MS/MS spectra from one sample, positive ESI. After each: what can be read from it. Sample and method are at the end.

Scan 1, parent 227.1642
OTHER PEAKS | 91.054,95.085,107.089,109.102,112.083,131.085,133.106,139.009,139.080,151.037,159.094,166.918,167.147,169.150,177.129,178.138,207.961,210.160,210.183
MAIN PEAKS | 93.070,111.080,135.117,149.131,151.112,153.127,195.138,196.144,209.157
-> Ion formula C13H23O3+; adduct and structure open. Likely class: Fatty Acyls. RT = 319 s.
Peak formulas, by exact mass: 195.138: C12H19O2+; 153.127: C10H17O+; 151.112: C10H15O+; 149.131: C11H17+; 135.117: C10H15+; 131.085: C10H11+; 111.080: C7H11O+; 109.102: C8H13+; 95.085: C7H11+; 93.070: C7H9+; 91.054: C7H7+

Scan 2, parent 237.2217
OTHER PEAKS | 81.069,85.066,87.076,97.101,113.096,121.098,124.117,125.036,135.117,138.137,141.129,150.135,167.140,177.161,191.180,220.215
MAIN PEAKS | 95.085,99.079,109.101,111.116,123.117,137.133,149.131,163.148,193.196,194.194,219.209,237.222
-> Ion formula C16H29O+; adduct and structure open. RT = 427 s.
Peak formulas, by exact mass: 237.222: C16H29O+ precursor; 219.209: C16H27+; 193.196: C14H25+; 191.180: C14H23+; 163.148: C12H19+; 149.131: C11H17+; 137.133: C10H17+; 135.117: C10H15+; 123.117: C9H15+; 113.096: C7H13O+; 111.116: C8H15+; 109.101: C8H13+; 99.079: C6H11O+; 97.101: C7H13+; 95.085: C7H11+; 85.066: C5H9O+; 81.069: C6H9+

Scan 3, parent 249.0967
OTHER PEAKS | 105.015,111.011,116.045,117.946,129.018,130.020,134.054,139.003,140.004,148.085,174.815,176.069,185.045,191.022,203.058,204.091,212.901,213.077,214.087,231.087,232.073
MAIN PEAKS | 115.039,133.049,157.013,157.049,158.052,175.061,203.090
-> Ion C10H17O7+, likely [M+H]+ of C10H16O7; structure open. Likely class: Carboxylic acids and derivatives. RT = 170 s.
Chance of each structure for C10H16O7 [M+H]+: CCOC(=O)CC(O)(CC(=O)OCC)C(=O)O, p=0.23; 5-ethoxy-3-ethoxycarbonyl-3-hydroxy-5-oxopentanoic acid, CCOC(=O)CC(O)(CC(=O)O)C(=O)OCC, p=0.23; not listed, p=0.54
Peak formulas, by exact mass: 213.077: C10H13O5+; 203.090: C9H15O5+; 175.061: C7H11O5+; 157.049: C7H9O4+; 133.049: C5H9O4+; 129.018: C5H5O4+; 115.039: C5H7O3+

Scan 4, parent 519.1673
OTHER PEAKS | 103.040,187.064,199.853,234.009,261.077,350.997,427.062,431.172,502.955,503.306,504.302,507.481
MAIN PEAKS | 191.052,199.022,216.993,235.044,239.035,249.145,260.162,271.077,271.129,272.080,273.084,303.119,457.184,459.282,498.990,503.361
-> Ion C20H32NaO14+, likely [2M+Na]+ of C10H16O7; structure open. Likely class: Carboxylic acids and derivatives. This ion alone may not settle the call. RT = 169 s.
Peak formulas, by exact mass: 431.172: C16H31O13+; 303.119: C15H20NaO5+; 271.129: C15H20NaO3+; 261.077: C14H13O5+; 249.145: C13H22NaO3+; 191.052: C5H12NaO6+; 103.040: C4H7O3+

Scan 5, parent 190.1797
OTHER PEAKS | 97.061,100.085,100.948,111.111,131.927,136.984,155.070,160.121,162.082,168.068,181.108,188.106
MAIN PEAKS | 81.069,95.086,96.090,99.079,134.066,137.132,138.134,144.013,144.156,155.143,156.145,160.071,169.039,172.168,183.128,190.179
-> Ion formula C10H24NO2+; adduct and structure open. RT = 228 s.
Peak formulas, by exact mass: 190.179: C10H24NO2+ precursor; 155.143: C10H19O+; 137.132: C10H17+; 99.079: C6H11O+; 95.086: C7H11+; 81.069: C6H9+

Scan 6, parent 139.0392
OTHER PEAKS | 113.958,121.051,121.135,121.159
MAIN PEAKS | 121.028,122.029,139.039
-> Ion C7H7O3+, likely [M+H]+ of C7H6O3; structure open. RT = 394 s.
Chance of each structure for C7H6O3 [M+H]+: Salicylic acid, O=C(O)c1ccccc1O, p=0.16; 4-Hydroxybenzoic acid, O=C(O)c1ccc(O)cc1, p=0.10; not listed, p=0.74
Peak formulas, by exact mass: 139.039: C7H7O3+ precursor; 121.028: C7H5O2+

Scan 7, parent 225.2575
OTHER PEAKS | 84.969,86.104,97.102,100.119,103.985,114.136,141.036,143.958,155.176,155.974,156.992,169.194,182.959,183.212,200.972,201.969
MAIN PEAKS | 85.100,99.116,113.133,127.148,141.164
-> Ion formula C16H33+; adduct and structure open. RT = 499 s.
Peak formulas, by exact mass: 141.164: C10H21+; 127.148: C9H19+; 113.133: C8H17+; 99.116: C7H15+; 97.102: C7H13+; 85.100: C6H13+

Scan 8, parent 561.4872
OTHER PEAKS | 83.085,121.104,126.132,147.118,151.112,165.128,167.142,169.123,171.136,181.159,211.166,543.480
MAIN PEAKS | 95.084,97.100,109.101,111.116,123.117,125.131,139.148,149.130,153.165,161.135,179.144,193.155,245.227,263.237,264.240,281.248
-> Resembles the [M+H]+ spectrum of *OC(CC=CCCCCCCCC(=O)O)CCCCCC with * = one 22:3 acyl chain (m/z 615.5347); the precursor differs by -C4H6. So [M+H]+ of C36H64O4. Treat the relationship as a lead only. RT = 544 s.
Peak formulas, by exact mass: 281.248: C18H33O2+; 263.237: C18H31O+; 245.227: C18H29+; 181.159: C12H21O+; 179.144: C12H19O+; 167.142: C11H19O+; 165.128: C11H17O+; 151.112: C10H15O+; 147.118: C11H15+; 125.131: C9H17+; 111.116: C8H15+; 109.101: C8H13+; 97.100: C7H13+; 95.084: C7H11+

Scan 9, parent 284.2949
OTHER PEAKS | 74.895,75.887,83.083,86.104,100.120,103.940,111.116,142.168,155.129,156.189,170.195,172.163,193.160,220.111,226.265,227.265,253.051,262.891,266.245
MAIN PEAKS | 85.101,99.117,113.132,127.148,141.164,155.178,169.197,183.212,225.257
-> Ion formula C18H38NO+; adduct and structure open. RT = 497 s.
Peak formulas, by exact mass: 225.257: C16H33+; 183.212: C13H27+; 141.164: C10H21+; 127.148: C9H19+; 113.132: C8H17+; 111.116: C8H15+; 99.117: C7H15+; 85.101: C6H13+

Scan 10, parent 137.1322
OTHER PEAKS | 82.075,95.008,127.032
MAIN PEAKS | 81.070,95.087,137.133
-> Ion formula C10H17+; adduct and structure open. RT = 224 s.
Peak formulas, by exact mass: 137.133: C10H17+ precursor; 95.087: C7H11+; 81.070: C6H9+

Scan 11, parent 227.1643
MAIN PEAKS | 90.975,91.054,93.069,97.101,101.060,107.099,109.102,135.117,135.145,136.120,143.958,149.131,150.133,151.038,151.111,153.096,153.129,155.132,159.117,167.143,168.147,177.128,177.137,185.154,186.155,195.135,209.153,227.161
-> Ion formula C13H23O3+; adduct and structure open. RT = 344 s.
Chance of each structure for C13H22O3 [M+H]+: Methyl dihydrojasmonate, CCCCCC1C(=O)CCC1CC(=O)OC, p=0.18; methyl 2-[2-(3-methylbutyl)-3-oxocyclopentyl]acetate, COC(=O)CC1CCC(=O)C1CCC(C)C, p=0.04; not listed, p=0.78
Peak formulas, by exact mass: 227.161: C13H23O3+ precursor; 209.153: C13H21O2+; 185.154: C11H21O2+; 177.128: C12H17O+; 167.143: C11H19O+; 159.117: C12H15+; 151.111: C10H15O+; 149.131: C11H17+; 135.117: C10H15+; 109.102: C8H13+; 101.060: C5H9O2+; 97.101: C7H13+; 93.069: C7H9+; 91.054: C7H7+

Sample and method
Source given for the study: Homo sapiens
Acquired on: maXis
Method: UPLC-Q-TOF maXis positive mode
Material: personal beauty product
Data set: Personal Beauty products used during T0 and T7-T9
